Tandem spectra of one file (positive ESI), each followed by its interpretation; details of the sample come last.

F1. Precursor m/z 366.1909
(165.0911) 100.0 "C10H13O2+"
(261.1486) 22.9 "C16H21O3+ (C3H7NO3 lost)"
(106.0503) 7.2 "C3H8NO3+"
(214.1075) 6.9 "C10H16NO4+ (C9H12O2 lost)"
(243.1381) 6.4 "C16H19O2+ (C3H9NO4 lost)"
(166.0945) 6.0
(202.1075) 4.1 "C9H16NO4+ (C10H12O2 lost)"
(366.1916) 3.5 "C19H28NO6+ precursor"
(81.0706) 3.3
(88.0399) 3.2
Ion formula C19H28NO6+; adduct and structure open. Retention time: 3.7 min.

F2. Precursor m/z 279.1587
(165.0912) 100.0 "C10H13O2+ (C6H10O2 lost)"
(164.0836) 27.6 "C10H12O2+•"
(81.0705) 23.3 "C6H9+ (C10H14O4 lost)"
(95.0860) 14.8 "C7H11+ (C9H12O4 lost)"
(261.1472) 14.7
(166.0948) 14.0
(67.0551) 12.5 "C5H7+"
(121.1015) 8.5 "C9H13+ (C7H10O4 lost)"
(215.1203) 7.6
(109.1016) 6.9 "C8H13+ (C8H10O4 lost)"
C16H23O4+; most likely C16H22O4 as [M+H]+. No structure assigned. Retention time: 4.5 min.
Possible structures for C16H22O4 [M+H]+ (probability): alpha-Cehc, Cc1c(C)c2c(c(C)c1O)CCC(C)(CCC(=O)O)O2 (0.14); alpha-tocopheronolactone, Cc1c(C)c(O)c(CCC2(C)CCC(=O)O2)c(C)c1O (0.10); CC(=O)OCC1(C)CCc2c(C)c(O)c(C)c(C)c2O1 (0.04); other (0.72)

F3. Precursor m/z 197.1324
(197.1326) 100.0 "C15H17+ precursor"
(182.1092) 21.7 "C14H14+•"
(161.1320) 11.0
(95.0860) 10.3 "C7H11+ (C8H6 lost)"
(81.0705) 8.7 "C6H9+ (C9H8 lost)"
(155.0855) 8.0 "C12H11+ (C3H6 lost)"
(174.0261) 6.2
(135.1173) 4.9
(179.1436) 4.7
(56.9656) 4.5
Ion formula C15H17+; adduct and structure open. Retention time: 5.4 min.

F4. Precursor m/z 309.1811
(136.0758) 100.0 "C8H10NO+ (C8H15NO3 lost)"
(146.1177) 25.4 "C7H16NO2+ (C9H9NO2 lost)"
(86.0971) 16.6 "C5H12N+"
(137.0792) 4.2
(119.0496) 4.2 "C8H7O+ (C8H18N2O3 lost)"
(91.0548) 3.7 "C7H7+"
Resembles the [M+H]+ spectrum of H-Tyr-Leu-OH (CC(C)CC(NC(=O)C(N)Cc1ccc(O)cc1)C(=O)O, m/z 295.1652); the precursor differs by +CH2. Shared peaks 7, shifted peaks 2. Ion C16H25N2O4+, neutral C16H24N2O4. Likely change: one more CH2 (methylated form or homolog). Retention time: 2.9 min.

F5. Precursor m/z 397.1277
(107.0495) 100.0 "C7H7O+"
(285.0755) 14.8 "C16H13O5+ (C6H8O2 lost)"
(179.0339) 13.9 "C9H7O4+"
(379.2996) 10.0
(273.0758) 9.3 "C15H13O5+ (C7H8O2 lost)"
(272.1281) 8.5
(183.0293) 6.5 "C8H7O5+"
(109.1016) 5.8 "C8H13+"
(139.0389) 4.6 "C7H7O3+"
(168.1020) 4.5
C22H21O7+; most likely C22H20O7 as [M+H]+. No structure assigned. Retention time: 4.5 min.

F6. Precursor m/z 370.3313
(86.0970) 100.0 "C5H12N+"
(132.1020) 72.6 "C6H14NO2+"
(100.0759) 14.7 "C5H10NO+"
(95.0860) 10.4 "C7H11+"
(115.0757) 7.4 "C6H11O2+"
(199.2202) 6.6
(138.1014) 5.5
(53.9731) 5.4
C22H44NO3+; most likely C22H43NO3 as [M+H]+. No structure assigned. Retention time: 8.1 min.
Possible structures for C22H43NO3 [M+H]+ (probability): Leu-C16:0, CCCCCCCCCCCCCCCC(=O)NC(CC(C)C)C(=O)O (0.15); other (0.85)

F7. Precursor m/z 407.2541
(165.0911) 100.0 "C10H13O2+"
(407.2538) 63.6 "C22H35N2O5+ precursor"
(261.1486) 33.6 "C16H21O3+ (C6H14N2O2 lost)"
(129.1025) 30.4 "C6H13N2O+"
(243.1702) 21.9 "C12H23N2O3+ (C10H12O2 lost)"
(84.0814) 21.1 "C5H10N+"
(147.1136) 12.9 "C6H15N2O2+"
(130.0865) 11.2 "C6H12NO2+"
(243.1390) 11.0 "C16H19O2+ (C6H16N2O3 lost)"
(389.1983) 8.4
C22H35N2O5+; most likely C22H34N2O5 as [M+H]+. No structure assigned. Retention time: 3.3 min.
Possible structures for C22H34N2O5 [M+H]+ (probability): Cc1c(C)c2c(c(C)c1O)CCC(C)(CCC(=O)NC(CCCCN)C(=O)O)O2 (in silico) (0.17); Cc1c(C)c2c(c(C)c1O)CCC(C)(CCC(=O)NCCCCC(N)C(=O)O)O2 (in silico) (0.05); other (0.78)

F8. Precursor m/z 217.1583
(161.0961) 100.0 "C11H13O+ (C4H8 lost)"
(217.1587) 43.3 "C15H21O+ precursor"
(175.1117) 18.4 "C12H15O+ (C3H6 lost)"
(147.0806) 5.8 "C10H11O+ (C5H10 lost)"
(162.0996) 5.5
(71.0863) 3.0
Ion formula C15H21O+; adduct and structure open. Retention time: 5.1 min.

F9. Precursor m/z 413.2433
(182.1177) 100.0 "C10H16NO2+"
(307.2017) 51.6 "C17H27N2O3+ (C7H6O lost)"
(247.1806) 21.4 "C15H23N2O+ (C9H10O3 lost)"
(122.0967) 18.4 "C8H12N+"
(107.0496) 16.5 "C7H7O+"
(413.2458) 13.5 "C24H33N2O4+ precursor"
(164.1071) 12.6 "C10H14NO+"
(289.1914) 7.7 "C17H25N2O2+ (C7H8O2 lost)"
(183.1211) 5.3
(308.2043) 4.4
Ion formula probably C24H33N2O4+. Retention time: 3.2 min.

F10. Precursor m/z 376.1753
(243.1380) 100.0 "C16H19O2+ (C4H7NO4 lost)"
(215.1432) 80.7 "C15H19O+ (C5H7NO5 lost)"
(147.0806) 31.8 "C10H11O+"
(163.0755) 18.6 "C10H11O2+"
(225.1282) 12.0 "C16H17O+ (C4H9NO5 lost)"
(244.1413) 10.4
(201.1269) 10.4 "C14H17O+ (C6H9NO5 lost)"
(187.1122) 10.0 "C13H15O+ (C7H11NO5 lost)"
(173.0964) 9.0 "C12H13O+"
(149.0964) 7.2 "C10H13O+"
Ion formula C20H26NO6+; adduct and structure open. Retention time: 3.7 min.

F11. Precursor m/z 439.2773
(439.2777) 100.0 "C21H40N2NaO6+ precursor"
(128.0319) 20.4 "C3H7NNaO3+"
(352.2457) 19.2 "C18H35NNaO4+ (C3H5NO2 lost)"
(421.2628) 7.7
(389.1647) 7.0
(81.0704) 3.0 "C6H9+"
(109.1015) 2.7 "C8H13+"
(407.1709) 2.5
(107.0859) 2.5 "C8H11+"
(69.0707) 2.1 "C5H9+"
C21H40N2NaO6+; most likely C21H40N2O6 as [M+Na]+. No structure assigned. Likely class: Carboxylic acids and derivatives. Retention time: 6.0 min.
Possible structures for C21H40N2O6 [M+Na]+ (probability): CCCCCCCCCCCCCC(O)CC(=O)NCC(=O)NC(CO)C(=O)O (in silico) (0.09); CC(C)CCCCCCCCCCC(O)CC(=O)NCC(=O)NC(CO)C(=O)O (in silico) (0.07); other (0.84)

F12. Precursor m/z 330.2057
(330.2067) 100.0 "C20H28NO3+ precursor"
(203.1069) 24.5 "C13H15O2+ (C7H13NO lost)"
(285.1855) 10.7 "C19H25O2+ (CH3NO lost)"
(286.2170) 10.1 "C19H28NO+ (CO2 lost)"
(267.1745) 9.9 "C19H23O+ (CH5NO2 lost)"
(165.0912) 9.6 "C10H13O2+ (C10H15NO lost)"
(163.0751) 8.5 "C10H11O2+ (C10H17NO lost)"
(93.0704) 8.0 "C7H9+"
(312.1975) 7.6
(121.1013) 6.5 "C9H13+"
Ion formula C20H28NO3+; adduct and structure open. Retention time: 5.5 min.
Possible structures for C20H27NO3 [M+H]+ (probability): C=C1CCC2C(C)(NC=O)CCCC2(C)C1C=CC1=CCOC1=O (0.07); CC1=C2C=C3CCC4C(C)(C)C(=NO)CCC4(C)C3CC2OC1=O (0.05); CC1(C(N)=O)CCCC2(C)C1CCC1(C=O)c3occc3CCC12 (in silico) (0.05); CC1(C(N)=O)CCCC2(C)C1CCC1(C)c3cocc3C(=O)CC12 (in silico) (0.03); other (0.80)

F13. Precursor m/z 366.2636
(366.2647) 100.0 "C21H36NO4+ precursor"
(348.2534) 19.0 "C21H34NO3+ (H2O lost)"
(330.2429) 13.5 "C21H32NO2+ (2 H2O lost)"
(312.2327) 12.6 "C21H30NO+ (3 H2O lost)"
(91.0548) 6.8 "C7H7+"
(105.0704) 6.0 "C8H9+"
(260.2012) 4.2 "C17H26NO+ (C4H10O3 lost)"
(244.1900) 3.3
(82.0656) 3.3 "C5H8N+"
(94.0654) 3.3 "C6H8N+"
C21H36NO4+; most likely C21H35NO4 as [M+H]+. No structure assigned. Retention time: 3.2 min.

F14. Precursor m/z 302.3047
(302.3051) 100.0 "C18H40NO2+ precursor"
(88.0762) 12.9 "C4H10NO+"
(240.2325) 10.1 "C15H30NO+ (C3H10O lost)"
(106.0869) 9.5 "C4H12NO2+ (C14H28 lost)"
(256.2632) 9.1 "C16H34NO+ (C2H6O lost)"
(284.2918) 8.2
(269.8995) 8.1
(293.2141) 7.5
(184.8884) 7.4
(73.0289) 7.3 "C3H5O2+"
Ion formula C18H40NO2+; adduct and structure open. Retention time: 11.9 min.
Possible structures for C18H36O2 [M+NH4]+ (probability): stearic acid, CCCCCCCCCCCCCCCCCC(=O)O (0.30); other (0.70)

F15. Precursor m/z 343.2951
(240.2321) 100.0 "C15H30NO+ (C4H9NO2 lost)"
(147.1170) 11.4 "C11H15+ (C8H24N2O3 lost)"
(135.1168) 10.6 "C10H15+"
(95.0859) 7.4 "C7H11+"
(315.1590) 7.0
(107.0859) 6.1 "C8H11+"
(81.0705) 5.6 "C6H9+"
(195.1376) 5.4
(241.2355) 5.2
(133.1015) 5.2 "C10H13+"
Ion formula C19H39N2O3+; adduct and structure open. Retention time: 4.9 min.

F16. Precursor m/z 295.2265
(295.2267) 100.0 "C18H31O3+ precursor"
(277.2162) 74.5 "C18H29O2+ (H2O lost)"
(151.1117) 25.4 "C10H15O+ (C8H16O2 lost)"
(71.0863) 22.6 "C5H11+"
(81.0705) 20.3 "C6H9+"
(99.0809) 20.1 "C6H11O+ (C12H20O2 lost)"
(93.0704) 20.0 "C7H9+"
(95.0860) 16.1 "C7H11+"
(67.0549) 15.9 "C5H7+"
(121.1015) 12.4 "C9H13+ (C9H18O3 lost)"
Lipid FA 18:3;O (C18H30O3, [M+H]+), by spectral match. Retention time: 6.9 min.

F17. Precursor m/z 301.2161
(301.2158) 100.0 "C20H29O2+ precursor"
(255.2106) 36.2 "C19H27+ (CH2O2 lost)"
(109.1016) 31.0 "C8H13+ (C12H16O2 lost)"
(123.1169) 29.2 "C9H15+ (C11H14O2 lost)"
(173.1331) 20.1 "C13H17+ (C7H12O2 lost)"
(133.1015) 16.2 "C10H13+ (C10H16O2 lost)"
(254.2846) 16.1
(199.1483) 13.4 "C15H19+ (C5H10O2 lost)"
(147.1169) 11.8 "C11H15+ (C9H14O2 lost)"
(135.1168) 10.1 "C10H15+ (C10H14O2 lost)"
Ion formula C20H29O2+; adduct and structure open. Retention time: 6.4 min.

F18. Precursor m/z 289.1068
(151.0390) 100.0 "C8H7O3+ (C8H10O2 lost)"
(133.0649) 38.5 "C9H9O+ (C7H8O4 lost)"
(271.0966) 22.6 "C16H15O4+ (H2O lost)"
(139.0390) 11.9 "C7H7O3+ (C9H10O2 lost)"
(123.0442) 7.6 "C7H7O2+ (C9H10O3 lost)"
(289.1054) 6.1 "C16H17O5+ precursor"
(152.0424) 5.7
(271.1673) 5.1
(243.1379) 4.2
(107.0492) 4.0
Ion formula C16H17O5+; adduct and structure open. Retention time: 3.0 min.

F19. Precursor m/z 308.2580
(308.2585) 100.0 "C19H34NO2+ precursor"
(276.2318) 36.9 "C18H30NO+ (CH4O lost)"
(150.1277) 10.7 "C10H16N+ (C9H18O2 lost)"
(138.1277) 8.2 "C9H16N+ (C10H18O2 lost)"
(220.1700) 5.2 "C14H22NO+ (C5H12O lost)"
(206.1543) 4.5 "C13H20NO+ (C6H14O lost)"
(80.0504) 3.9 "C5H6N+"
(97.1018) 2.5 "C7H13+"
(178.0177) 2.5
(86.0663) 2.2
C19H34NO2+; most likely C19H33NO2 as [M+H]+. No structure assigned. Retention time: 7.7 min.
Possible structures for C19H33NO2 [M+H]+ (probability): methyl 9-(5-pentyl-1H-pyrrol-2-yl)nonanoate, CCCCCc1ccc(CCCCCCCCC(=O)OC)[nH]1 (0.35); CCCCCc1cc(CCCCCCCCC(=O)OC)c[nH]1 (in silico) (0.03); other (0.62)

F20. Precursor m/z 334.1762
(334.1752) 100.0 "C17H24N3O4+ precursor"
(316.1653) 69.1 "C17H22N3O3+ (H2O lost)"
(274.1550) 55.2 "C15H20N3O2+ (C2H4O2 lost)"
(317.1702) 5.9
(316.2821) 5.0
(275.1577) 3.9
(95.0857) 3.7 "C7H11+"
(81.0704) 3.6 "C6H9+"
(280.2633) 3.0
(288.1698) 2.8
Ion formula probably C17H24N3O4+. Retention time: 3.0 min.

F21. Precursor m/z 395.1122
(107.0496) 100.0 "C7H7O+"
(183.0290) 24.2 "C8H7O5+"
(255.0653) 23.1 "C15H11O4+ (C7H8O3 lost)"
(259.0602) 16.7 "C14H11O5+ (C8H8O2 lost)"
(243.0655) 15.7 "C14H11O4+ (C8H8O3 lost)"
(165.0184) 14.6 "C8H5O4+"
(271.1202) 12.8
(272.1277) 8.8
(271.0594) 8.0
(395.1169) 7.3 "C22H19O7+ precursor"
C22H19O7+; most likely C22H18O7 as [M+H]+. No structure assigned. Likely class: Diarylheptanoids. Retention time: 4.3 min.
Possible structures for C22H18O7 [M+H]+ (probability): O=C1c2c(O)cc(O)c(Cc3cccc(O)c3)c2OC(c2ccc(O)cc2)C1O (0.13); other (0.87)

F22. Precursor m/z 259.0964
(139.0390) 100.0 "C7H7O3+ (C8H8O lost)"
(133.0649) 57.4 "C9H9O+ (C6H6O3 lost)"
(259.0966) 11.5 "C15H15O4+ precursor"
(140.0425) 3.5
(105.0704) 3.2
Ion formula C15H15O4+; adduct and structure open. Retention time: 2.9 min.

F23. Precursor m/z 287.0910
(107.0496) 100.0 "C7H7O+ (C9H8O4 lost)"
(181.0495) 22.4 "C9H9O4+ (C7H6O lost)"
(287.0917) 14.9 "C16H15O5+ precursor"
(147.0441) 7.9 "C9H7O2+ (C7H8O3 lost)"
(119.0494) 7.4 "C8H7O+ (C8H8O4 lost)"
(185.0446) 6.1 "C8H9O5+ (C8H6 lost)"
(123.0443) 5.8 "C7H7O2+ (C9H8O3 lost)"
(167.0340) 5.1 "C8H7O4+ (C8H8O lost)"
(269.0807) 5.1 "C16H13O4+ (H2O lost)"
(165.0548) 4.4 "C9H9O3+ (C7H6O2 lost)"
C16H15O5+; most likely C16H14O5 as [M+H]+. No structure assigned. Retention time: 4.0 min.

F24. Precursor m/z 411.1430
(107.0495) 100.0 "C7H7O+"
(193.0496) 28.6 "C10H9O4+"
(287.0916) 23.4 "C16H15O5+ (C7H8O2 lost)"
(299.0908) 20.5
(153.0550) 11.7 "C8H9O3+"
(181.0499) 11.6 "C9H9O4+"
(141.0542) 9.9 "C7H9O3+"
(179.0340) 6.2 "C9H7O4+"
(259.0969) 6.0 "C15H15O4+ (C8H8O3 lost)"
(271.0970) 5.8 "C16H15O4+ (C7H8O3 lost)"
C23H23O7+; most likely C23H22O7 as [M+H]+. No structure assigned. Likely class: Diarylheptanoids. Retention time: 4.9 min.
Possible structures for C23H22O7 [M+H]+ (probability): COc1cc(O)c(Cc2ccccc2O)c(O)c1C(=O)C(O)Cc1ccc(O)cc1 (in silico) (0.15); other (0.85)

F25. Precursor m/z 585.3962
(86.0970) 100.0 "C5H12N+"
(284.1965) 26.3 "C14H26N3O3+"
(143.1181) 17.9 "C7H15N2O+"
(70.0659) 17.5 "C4H8N+"
(171.1126) 15.3 "C8H15N2O2+"
(84.0816) 9.6 "C5H10N+"
(72.0815) 9.5 "C4H10N+"
(164.9774) 9.0 "C2HN2O7+"
(203.1400) 8.1 "C9H19N2O3+"
(246.1333) 7.3 "C11H20NO5+"
Ion formula C28H53N6O7+; adduct and structure open. Retention time: 3.7 min.

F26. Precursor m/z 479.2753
(330.2065) 100.0 "C20H28NO3+ (C5H11NO4 lost)"
(123.0556) 84.5 "C6H7N2O+"
(347.2329) 66.3 "C20H31N2O3+ (C5H8O4 lost)"
(418.2579) 63.1
(286.2173) 34.6 "C19H28NO+ (C6H11NO6 lost)"
(479.2694) 29.4
(302.2129) 28.0 "C19H28NO2+ (C6H11NO5 lost)"
(462.2494) 20.6 "C25H36NO7+ (NH3 lost)"
(73.0292) 12.7 "C3H5O2+"
(258.2215) 12.0 "C18H28N+"
Ion formula C25H39N2O7+; adduct and structure open. Retention time: 4.8 min.

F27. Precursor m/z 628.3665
(70.0658) 100.0 "C4H8N+"
(157.0973) 88.0 "C7H13N2O2+"
(185.0922) 76.1 "C8H13N2O3+"
(384.1872) 60.4
(238.1187) 44.8 "C11H16N3O3+"
(256.1293) 44.3 "C11H18N3O4+"
(86.0971) 43.0 "C5H12N+"
(273.1557) 40.5 "C11H21N4O4+"
(101.0715) 36.2 "C4H9N2O+"
(200.1034) 35.5 "C8H14N3O3+"
C28H50N7O9+; most likely C28H49N7O9 as [M+H]+. No structure assigned. Likely class: Polypeptides. Retention time: 2.9 min.

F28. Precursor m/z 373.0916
(162.0676) 100.0 "C10H10O2+•"
(373.0921) 67.7 "C19H17O8+ precursor"
(323.0549) 59.0 "C18H11O6+ (CH6O2 lost)"
(193.0134) 58.1 "C9H5O5+ (C10H12O3 lost)"
(131.0492) 48.3 "C9H7O+"
(207.0288) 47.2 "C10H7O5+ (C9H10O3 lost)"
(163.0752) 32.6 "C10H11O2+"
(209.0437) 27.1
(148.0517) 25.0 "C9H8O2+•"
(343.0810) 23.7 "C18H15O7+ (CH2O lost)"
Level 3: related to the [M+H]+ ion of Cleomiscosin A, COc1cc(C2Oc3c(OC)cc4ccc(=O)oc4c3OC2CO)ccc1O, with -CH2 (-14.0157 Da). (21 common, 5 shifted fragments) That gives C19H16O8 ([M+H]+). The scaffold is a hypothesis. Retention time: 3.4 min.

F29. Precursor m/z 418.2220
(285.1849) 100.0 "C19H25O2+ (C4H7NO4 lost)"
(106.0503) 35.8 "C3H8NO3+"
(313.1518) 31.5 "C15H23NO6+•"
(294.1099) 21.1 "C15H18O6+•"
(131.0857) 18.4 "C10H11+"
(133.1012) 14.6 "C10H13+"
(118.0501) 14.3 "C4H8NO3+"
(286.1884) 10.6
(372.2169) 9.2 "C22H30NO4+ (CH2O2 lost)"
(290.1370) 8.8
Ion formula C23H32NO6+; adduct and structure open. Likely class: Prenol lipids. Retention time: 4.4 min.

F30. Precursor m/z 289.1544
(188.0707) 100.0 "C11H10NO2+ from *C(Cc1c[nH]c2ccccc12)C(=O)O"
(205.0973) 31.5 "C11H13N2O2+ from *NC(Cc1c[nH]c2ccccc12)C(=O)O"
(159.0918) 31.0 "C10H11N2+ tryptophan immonium"
(146.0600) 15.8 "C9H8NO+ (C7H13NO2 lost)"
(57.0707) 6.8 "C4H9+ from *CCCC"
(243.1489) 6.2 "C15H19N2O+ (CH2O2 lost)"
(85.0654) 6.1 "C5H9O+ from *C(=O)CCCC"
(189.0740) 5.4
(130.0653) 4.9 "C9H8N+ indolylmethyl (quinolinium)"
(132.0808) 3.1 "C9H10N+ from *Cc1c[nH]c2ccccc12"
C16H20N2O3, seen as [M+H]+. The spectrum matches Trp-C5:0, CCCCC(=O)NC(Cc1c[nH]c2ccccc12)C(=O)O (MSI level 2). Retention time: 4.0 min.

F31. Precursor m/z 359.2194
(359.2201) 100.0 "C20H32NaO4+ precursor"
(341.2092) 53.6 "C20H30NaO3+ (H2O lost)"
(323.1971) 16.9
(81.0704) 7.5 "C6H9+"
(342.2119) 6.2
(341.1745) 5.9
(171.1175) 5.8 "C13H15+ (C7H17NaO4 lost)"
(109.1017) 5.7 "C8H13+"
(133.1007) 5.2 "C10H13+"
(173.1336) 5.1 "C13H17+ (C7H15NaO4 lost)"
C20H32NaO4+; most likely C20H32O4 as [M+Na]+. No structure assigned. Retention time: 4.5 min.

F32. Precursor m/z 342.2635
(85.0290) 100.0 "C4H5O2+"
(342.2637) 35.5 "C19H36NO4+ precursor"
(283.1895) 14.8
(60.0816) 7.2 "C3H10N+"
(181.1587) 6.6 "C12H21O+ (C7H15NO3 lost)"
(157.0495) 6.4 "C7H9O4+ (C12H27N lost)"
(302.1150) 6.2
(83.0863) 3.9
(73.0291) 3.5
(167.0697) 3.1
Lipid: CAR 12:1 (C19H35NO4, [M+H]+). Retention time: 5.0 min.

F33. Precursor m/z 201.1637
(201.1640) 100.0 "C15H21+ precursor"
(145.1013) 41.3 "C11H13+ (C4H8 lost)"
(159.1171) 12.9 "C12H15+ (C3H6 lost)"
(97.9923) 6.5
(52.0568) 5.3
(65.0242) 5.0
Ion formula C15H21+; adduct and structure open. Retention time: 7.5 min.

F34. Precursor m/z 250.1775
(250.1778) 100.0 "C13H25NNaO2+ precursor"
(107.0860) 11.2 "C8H11+ (C5H14NNaO2 lost)"
(209.1326) 11.2
(135.1165) 10.1 "C10H15+ (C3H10NNaO2 lost)"
(95.0863) 10.0 "C7H11+ (C6H14NNaO2 lost)"
(121.1015) 8.7 "C9H13+ (C4H12NNaO2 lost)"
(93.0704) 8.2 "C7H9+ (C6H16NNaO2 lost)"
(195.1171) 6.2
(69.0708) 6.1 "C5H9+ (C8H16NNaO2 lost)"
(217.2148) 5.2
Ion formula C13H25NNaO2+; adduct and structure open. Another ion of the same compound would help confirm this. Retention time: 4.7 min.

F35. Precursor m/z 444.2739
(285.1848) 100.0 "C19H25O2+ (C7H13NO3 lost)"
(86.0970) 52.2 "C5H12N+"
(132.1021) 33.9 "C6H14NO2+"
(131.0857) 21.3 "C10H11+"
(133.1016) 16.0 "C10H13+"
(149.0961) 8.5 "C10H13O+"
(444.2756) 8.1 "C26H38NO5+ precursor"
(286.1898) 8.0
(398.2680) 7.6
(109.1018) 5.4 "C8H13+"
C26H38NO5+; most likely C26H37NO5 as [M+H]+. No structure assigned. Likely class: Prenol lipids. Retention time: 5.4 min.
Possible structures for C26H37NO5 [M+H]+ (probability): CCC(C)C(NC(=O)C(C)c1ccc2c(c1)CCC1C(C)(C(=O)O)CCCC21C)C(=O)O (in silico) (0.10); other (0.90)

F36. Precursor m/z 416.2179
(165.0910) 100.0 "C10H13O2+"
(156.0769) 99.1 "C6H10N3O2+"
(110.0717) 89.8 "C5H8N3+"
(416.2185) 59.4 "C22H30N3O5+ precursor"
(261.1490) 49.0 "C16H21O3+ (C6H9N3O2 lost)"
(398.2083) 33.3 "C22H28N3O4+ (H2O lost)"
(86.0968) 33.1 "C5H12N+"
(252.1349) 23.0 "C12H18N3O3+ (C10H12O2 lost)"
(243.1391) 21.7 "C16H19O2+ (C6H11N3O3 lost)"
(352.2035) 12.6 "C21H26N3O2+ (CH2O2 + H2O lost)"
C22H30N3O5+; most likely C22H29N3O5 as [M+H]+. No structure assigned. Likely class: Carboxylic acids and derivatives. Retention time: 3.2 min.
Possible structures for C22H29N3O5 [M+H]+ (probability): Cc1c(C)c2c(c(C)c1O)CCC(C)(CCC(=O)NC(Cc1cnc[nH]1)C(=O)O)O2 (in silico) (0.21); other (0.79)

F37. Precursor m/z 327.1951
(267.1743) 100.0 "C19H23O+ (C2H4O2 lost)"
(187.1118) 66.8 "C13H15O+ (C8H12O2 lost)"
(225.1273) 35.6 "C16H17O+ (C5H10O2 lost)"
(327.1957) 28.5 "C21H27O3+ precursor"
(161.1326) 19.1 "C12H17+ (C9H10O3 lost)"
(309.2572) 18.5
(147.1170) 11.5 "C11H15+ (C10H12O3 lost)"
(182.0958) 11.0
(268.1775) 10.2
(201.1637) 8.4 "C15H21+ (C6H6O3 lost)"
Ion formula C21H27O3+; adduct and structure open. Retention time: 5.2 min.
Possible structures (probability): COC(=O)C1(C)CCCC2(C)C1=CC(=O)c1cc(C(C)C)ccc12 as [M+H]+ (0.19); COC(=O)C1(C)CCCC2(C)c3ccc(C(C)C)cc3C(=O)C(O)C12 as [M+H-H2O]+ (0.13); other (0.68)

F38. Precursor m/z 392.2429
(135.0805) 100.0 "C9H11O+"
(392.2436) 40.1 "C22H34NO5+ precursor"
(85.0289) 12.4 "C4H5O2+"
(60.0816) 7.3 "C3H10N+"
(136.0838) 4.0
(189.1269) 3.8
(144.1022) 3.0
Ion formula C22H34NO5+; adduct and structure open. Retention time: 4.4 min.

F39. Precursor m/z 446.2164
(285.1847) 100.0 "C19H25O2+ (C5H7NO5 lost)"
(134.0449) 26.9 "C4H8NO4+"
(131.0856) 18.9 "C10H11+"
(133.1012) 15.8 "C10H13+"
(239.1796) 12.4 "C18H23+"
(318.1338) 10.7 "C17H20NO5+ (C7H12O2 lost)"
(157.1012) 9.2 "C12H13+"
(286.1882) 9.0
(88.0399) 7.5 "C3H6NO2+"
(400.2108) 6.4
C24H32NO7+; most likely C24H31NO7 as [M+H]+. No structure assigned. Retention time: 4.5 min.

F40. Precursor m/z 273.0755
(107.0496) 100.0 "C7H7O+ (C8H6O4 lost)"
(273.0761) 14.6 "C15H13O5+ precursor"
(85.0403) 11.5
(147.0442) 11.3 "C9H7O2+ (C6H6O3 lost)"
(119.0495) 8.3 "C8H7O+ (C7H6O4 lost)"
(123.0442) 7.4 "C7H7O2+ (C8H6O3 lost)"
(167.0341) 7.3 "C8H7O4+ (C7H6O lost)"
(255.0649) 6.4 "C15H11O4+ (H2O lost)"
(189.0546) 5.0 "C11H9O3+ (C4H4O2 lost)"
(108.0528) 4.2
C15H13O5+; most likely C15H12O5 as [M+H]+. No structure assigned. Retention time: 3.3 min.
Possible structures for C15H12O5 [M+H]+ (probability): BIDD:ER0071, O=C1c2c(O)cc(O)cc2OCC1c1ccc(O)cc1 (0.15); O=C1c2c(O)cc(O)cc2OC1Cc1ccc(O)cc1 (in silico) (0.03); other (0.82)

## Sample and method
Sample origin: Rattus norvegicus
MS platform: Q Exactive
Study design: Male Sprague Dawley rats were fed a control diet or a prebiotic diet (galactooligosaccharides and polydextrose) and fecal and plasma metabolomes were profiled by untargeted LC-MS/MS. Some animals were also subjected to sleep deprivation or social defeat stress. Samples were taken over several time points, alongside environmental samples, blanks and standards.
Sample metadata: material: feces; strain: Sprague Dawley; time: time point 2; latitude and longitude as deposited: 42.06 N, 87.67 W; treatment: prebiotic diet (GOS and polydextrose); extract: methanol-water methanol-water (1:1); method: C18 reverse phase, positive mode, Q Exactive
Title: ONR Primary - Stool and Plasma
Accession: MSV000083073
